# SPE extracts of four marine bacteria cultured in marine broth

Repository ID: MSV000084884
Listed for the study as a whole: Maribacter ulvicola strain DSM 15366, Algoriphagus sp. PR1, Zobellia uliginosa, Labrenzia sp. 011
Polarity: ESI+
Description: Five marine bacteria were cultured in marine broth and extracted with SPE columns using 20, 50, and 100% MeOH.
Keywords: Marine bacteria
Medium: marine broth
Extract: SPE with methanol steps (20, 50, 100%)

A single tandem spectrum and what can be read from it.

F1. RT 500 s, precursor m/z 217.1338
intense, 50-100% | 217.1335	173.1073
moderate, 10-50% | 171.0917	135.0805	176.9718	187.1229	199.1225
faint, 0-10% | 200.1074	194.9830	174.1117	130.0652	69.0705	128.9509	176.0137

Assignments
F1 (217.1338): Ion formula C13H17N2O+; adduct and structure open. Confidence 0.94.
Assigned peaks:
  217.1335 = C13H17N2O+ precursor
  200.1074 = C13H14NO+ (loss of NH3)
  199.1225 = C13H15N2+ (loss of H2O)
  187.1229 = C12H15N2+ (loss of CH2O)
  173.1073 = C11H13N2+ (loss of C2H4O)
  171.0917 = C11H11N2+ (loss of C2H6O)
  135.0805 = C9H11O+ (loss of C4H6N2)
  130.0652 = C9H8N+ (loss of C4H9NO)
  69.0705 = C5H9+
